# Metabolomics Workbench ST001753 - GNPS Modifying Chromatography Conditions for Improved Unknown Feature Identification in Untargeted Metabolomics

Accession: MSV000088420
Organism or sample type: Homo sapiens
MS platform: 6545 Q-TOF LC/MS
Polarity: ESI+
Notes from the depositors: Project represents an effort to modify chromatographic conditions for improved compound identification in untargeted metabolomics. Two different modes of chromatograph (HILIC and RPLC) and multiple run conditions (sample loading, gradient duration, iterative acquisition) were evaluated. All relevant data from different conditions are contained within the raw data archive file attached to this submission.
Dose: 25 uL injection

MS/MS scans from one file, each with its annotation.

{"SpectrumId": "F1", "SelectedIonMz": 121.0510, "PrecursorCharge": "1+", "RtSeconds": 5667, "mzs": [52.0184, 54.0347, 67.0292, 77.0125, 94.0401, 121.0507], "intensities": [5, 1, 18, 2, 45, 100], "ann": ["C3H2N+ (loss of C2H3N3)", "", "C3H3N2+ (loss of C2H2N2)", "C4HN2+ (loss of CH4N2)", "C4H4N3+ (loss of HCN)", "precursor"]}
Assignment: Putatively Purine (C5H4N4, [M+H]+): c1ncc2nc[nH]c2n1 No standard was run, so an isomer is possible. Belongs to Organoheterocyclic compounds > Imidazopyrimidines.

{"SpectrumId": "F2", "SelectedIonMz": 184.0738, "PrecursorCharge": "1+", "RtSeconds": 5672, "mzs": [45.0333, 56.0491, 60.0813, 80.9728, 86.0970, 97.9388, 98.9459, 98.9834, 104.1045, 124.9998, 125.0944, 184.0740], "intensities": [5, 11, 29, 4, 60, 13, 8, 34, 6, 100, 4, 19], "ann": ["C2H5O+", "C3H6N+", "C3H10N+", "H2O3P+", "C5H12N+ (loss of H3PO4)", "", "", "H4O4P+ (loss of C5H11N)", "", "C2H6O4P+ (loss of C3H9N)", "", "precursor"]}
Assignment: Composition C5H15NO4P+; not identified further. May be an in-source fragment. Confidence 1.00.

{"SpectrumId": "F3", "SelectedIonMz": 184.0738, "PrecursorCharge": "1+", "RtSeconds": 5673, "mzs": [44.0496, 45.0334, 60.0814, 71.0741, 80.9735, 84.9583, 86.0956, 98.9842, 124.9996, 166.0626], "intensities": [8, 7, 11, 9, 13, 11, 100, 17, 89, 7], "ann": ["C2H6N+", "C2H5O+", "C3H10N+", "", "H2O3P+", "", "C5H12N+ (loss of H3PO4)", "H4O4P+ (loss of C5H11N)", "C2H6O4P+ (loss of C3H9N)", "C5H13NO3P+ (loss of H2O)"]}
Assignment: Composition C5H15NO4P+; not identified further. May be an in-source fragment. Confidence 1.00.

{"SpectrumId": "F4", "SelectedIonMz": 841.7148, "PrecursorCharge": "1+", "RtSeconds": 5675, "mzs": [184.0731, 526.3420, 526.8487, 841.7124], "intensities": [100, 11, 4, 43], "ann": ["C5H15NO4P+", "", "", "precursor"]}
Assignment: sphingomyelin; SM 44:2;O2; C49H97N2O6P; [M+H]+.

{"SpectrumId": "F5", "SelectedIonMz": 878.7024, "PrecursorCharge": "1+", "RtSeconds": 5677, "mzs": [86.0962, 184.0731, 878.6987], "intensities": [3, 100, 82], "ann": ["", "C5H15NO4P+", "precursor"]}
Assignment: Lipid PC O-44:5 (C52H96NO7P, [M+H]+); chains and positions are not fixed. Confidence 0.98.

{"SpectrumId": "F6", "SelectedIonMz": 828.6858, "PrecursorCharge": "1+", "RtSeconds": 5682, "mzs": [184.0726, 828.6829], "intensities": [100, 61], "ann": ["C5H15NO4P+", "precursor"]}
Assignment: Level 3: PC O-40:2 | C48H94NO7P | [M+H]+.

{"SpectrumId": "F7", "SelectedIonMz": 758.5704, "PrecursorCharge": "1+", "RtSeconds": 5684, "mzs": [184.0729, 758.5685], "intensities": [100, 46], "ann": ["C5H15NO4P+", "precursor"]}
Assignment: phosphatidylcholine; PC 34:2; C42H80NO8P; [M+H]+. Sum composition; the individual chains are not resolved.

{"SpectrumId": "F8", "SelectedIonMz": 369.3524, "PrecursorCharge": "1+", "RtSeconds": 5692, "mzs": [43.0546, 67.0541, 69.0692, 71.0858, 81.0693, 83.0858, 93.0681, 95.0861, 97.1012, 105.0695, 107.0849, 109.1006, 121.1013, 123.1161, 135.1170, 147.1164, 149.1328, 151.1495, 161.1329, 163.1476, 175.1489, 189.1626, 203.1780, 215.1777, 219.2094, 243.2115, 287.2748, 369.3520], "intensities": [14, 15, 26, 12, 45, 36, 13, 27, 23, 19, 21, 56, 19, 23, 67, 100, 16, 13, 55, 24, 17, 14, 24, 26, 18, 23, 12, 83], "ann": ["C3H7+", "C5H7+", "C5H9+", "C5H11+", "C6H9+", "C6H11+", "", "C7H11+", "C7H13+", "C8H9+", "C8H11+", "C8H13+", "C9H13+", "C9H15+", "C10H15+", "C11H15+", "C11H17+", "", "C12H17+", "C12H19+", "", "C14H21+", "", "", "", "", "", "precursor"]}
Assignment: Composition C27H45+; not identified further. Class: Steroids and steroid derivatives. Confidence 1.00.

{"SpectrumId": "F9", "SelectedIonMz": 852.6857, "PrecursorCharge": "1+", "RtSeconds": 5694, "mzs": [86.0952, 184.0733, 852.6813], "intensities": [4, 100, 86], "ann": ["", "C5H15NO4P+", "precursor"]}
Assignment: ether phosphatidylcholine; PC O-42:4; C50H94NO7P; [M+H]+. Only the total of carbons and double bonds is known.

{"SpectrumId": "F10", "SelectedIonMz": 632.6346, "PrecursorCharge": "1+", "RtSeconds": 5698, "mzs": [135.1174, 252.2668, 264.2683, 265.2713, 266.2833, 278.2842, 282.2787, 296.2938, 602.6248, 614.6236, 632.6332], "intensities": [4, 8, 100, 6, 7, 82, 12, 12, 6, 13, 68], "ann": ["", "", "C18H34N+", "", "C18H36N+", "C19H36N+", "C18H36NO+", "C19H38NO+", "C41H80NO+ (loss of CH2O)", "C42H80NO+ (loss of H2O)", "precursor"]}
Assignment: Composition C42H82NO2+; not identified further. Class: Sphingolipids. Confidence 1.00.

{"SpectrumId": "F11", "SelectedIonMz": 121.0510, "PrecursorCharge": "1+", "RtSeconds": 5702, "mzs": [40.0181, 52.0184, 67.0293, 94.0399, 121.0504], "intensities": [3, 10, 19, 55, 100], "ann": ["C2H2N+ (loss of C3H3N3)", "C3H2N+ (loss of C2H3N3)", "C3H3N2+ (loss of C2H2N2)", "C4H4N3+ (loss of HCN)", "precursor"]}
Assignment: Neutral formula C5H4N4 ([M+H]+); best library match Purine, SMILES c12cncnc1[nH]cn2. Class: Organoheterocyclic compounds > Imidazopyrimidines.

{"SpectrumId": "F12", "SelectedIonMz": 549.4883, "PrecursorCharge": "1+", "RtSeconds": 5703, "mzs": [43.0535, 55.0545, 57.0700, 67.0538, 69.0710, 71.0853, 81.0694, 83.0858, 85.1009, 93.0692, 95.0851, 97.1000, 107.0854, 109.1003, 110.1046, 111.1169, 121.1000, 123.1164, 135.1174, 137.1312, 149.1313, 163.1475, 169.1012, 219.2084, 221.2243, 237.2218, 239.2358, 549.4871], "intensities": [1, 4, 13, 3, 5, 9, 12, 11, 6, 4, 14, 8, 3, 8, 1, 3, 4, 5, 5, 1, 5, 2, 1, 4, 3, 4, 6, 100], "ann": ["C3H7+", "C4H7+", "C4H9+", "C5H7+", "", "C5H11+", "C6H9+", "C6H11+", "C6H13+", "C7H9+", "C7H11+", "", "C8H11+", "C8H13+", "", "C8H15+", "", "C9H15+", "C10H15+", "", "C11H17+", "C12H19+", "C13H13+", "", "", "C16H29O+", "C16H31O+", "precursor"]}
Assignment: Likely formula C35H66O5 ([M+H-H2O]+, ion C35H65O4+). Confidence 0.95.

{"SpectrumId": "F13", "SelectedIonMz": 608.6353, "PrecursorCharge": "1+", "RtSeconds": 5734, "mzs": [44.0498, 57.0705, 69.0700, 83.0853, 97.1010, 268.2996, 269.3013, 286.3104, 340.3565, 590.6224, 591.6253, 608.6331], "intensities": [5, 4, 4, 3, 5, 100, 6, 31, 17, 62, 10, 66], "ann": ["C2H6N+", "", "C5H9+", "", "C7H13+", "C18H38N+", "", "C18H40NO+", "C22H46NO+", "C40H80NO+ (loss of H2O)", "", "precursor"]}
Assignment: Likely formula C40H81NO2 ([M+H]+, ion C40H82NO2+). Class: Fatty Acyls. Confidence 0.98.
Structure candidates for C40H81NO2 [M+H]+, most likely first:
- N-[(2S,3R)-3-hydroxyoctadecan-2-yl]docosanamide, CCCCCCCCCCCCCCCCCCCCCC(=O)NC(C)C(O)CCCCCCCCCCCCCCC (30%)
- CCCCCCCCCCCCCCCCCCCCCC(=O)NC(CO)CCCCCCCCCCCCCCCC (in silico) (5%)
- other (65%)

{"SpectrumId": "F14", "SelectedIonMz": 121.0510, "PrecursorCharge": "1+", "RtSeconds": 5737, "mzs": [43.0295, 52.0185, 67.0295, 94.0403, 121.0508], "intensities": [3, 6, 23, 63, 100], "ann": ["", "C3H2N+ (loss of C2H3N3)", "C3H3N2+ (loss of C2H2N2)", "C4H4N3+ (loss of HCN)", "precursor"]}
Assignment: Level 2: Purine | C5H4N4 | [M+H]+ | c1ncc2nc[nH]c2n1 Isomers are not excluded.

{"SpectrumId": "F15", "SelectedIonMz": 878.7024, "PrecursorCharge": "1+", "RtSeconds": 5745, "mzs": [184.0731, 549.4872, 878.6981], "intensities": [100, 3, 99], "ann": ["C5H15NO4P+", "", "precursor"]}
Assignment: Level 3: PC O-44:5 | C52H96NO7P | [M+H]+. Only the total of carbons and double bonds is known.

{"SpectrumId": "F16", "SelectedIonMz": 894.6966, "PrecursorCharge": "1+", "RtSeconds": 5751, "mzs": [184.0730, 894.6929], "intensities": [94, 100], "ann": ["C5H15NO4P+", "precursor"]}
Assignment: Likely formula C52H96NO8P ([M+H]+, ion C52H97NO8P+). Class: Glycerophospholipids. Confidence 0.97.

{"SpectrumId": "F17", "SelectedIonMz": 634.6506, "PrecursorCharge": "1+", "RtSeconds": 5753, "mzs": [44.0499, 83.0854, 97.1010, 111.1164, 268.2997, 269.3036, 286.3098, 349.3470, 366.3716, 616.6368, 617.6418, 634.6475], "intensities": [5, 6, 4, 5, 100, 10, 27, 4, 7, 76, 12, 97], "ann": ["", "", "C7H13+", "C8H15+", "C18H38N+", "", "C18H40NO+", "C24H45O+", "C24H48NO+", "C42H82NO+ (loss of H2O)", "", "precursor"]}
Assignment: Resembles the [M+H]+ spectrum of Cer 42:1;O2 (m/z 650.6446); the precursor differs by -O. That gives C42H83NO2 ([M+H]+). Most simply one oxygen fewer (a deoxy form), position undetermined. Treat the relationship as a lead only.

{"SpectrumId": "F18", "SelectedIonMz": 642.6040, "PrecursorCharge": "1+", "RtSeconds": 5754, "mzs": [57.0695, 71.0861, 85.1006, 97.1008, 109.1010, 313.2740, 341.3050, 342.3065, 363.3038, 369.3372, 607.5660, 608.5695], "intensities": [5, 4, 3, 4, 4, 13, 100, 12, 3, 9, 90, 13], "ann": ["C4H9+", "C5H11+", "", "", "C8H13+", "C19H37O3+", "C21H41O3+", "", "", "", "C39H75O4+ (loss of H2O + NH3)", ""]}
Assignment: Level 3: DG 18:0_18:0 | C39H76O5 | [M+NH4]+. The spectrum gives chain length, not branching or attachment site.

{"SpectrumId": "F19", "SelectedIonMz": 664.6620, "PrecursorCharge": "1+", "RtSeconds": 5756, "mzs": [266.2844, 278.2841, 279.2877, 296.2950, 616.6372, 628.6379, 646.6495, 647.6520], "intensities": [7, 100, 6, 14, 3, 13, 73, 10], "ann": ["C18H36N+", "C19H36N+", "", "C19H38NO+", "", "C43H82NO+ (loss of 2 H2O)", "C43H84NO2+ (loss of H2O)", ""]}
Assignment: Likely formula C43H85NO3 ([M+H]+, ion C43H86NO3+). Confidence 0.96.

{"SpectrumId": "F20", "SelectedIonMz": 854.7015, "PrecursorCharge": "1+", "RtSeconds": 5758, "mzs": [184.0732, 854.6985], "intensities": [100, 100], "ann": ["C5H15NO4P+", "precursor"]}
Assignment: Level 3: PC O-42:3 | C50H96NO7P | [M+H]+.
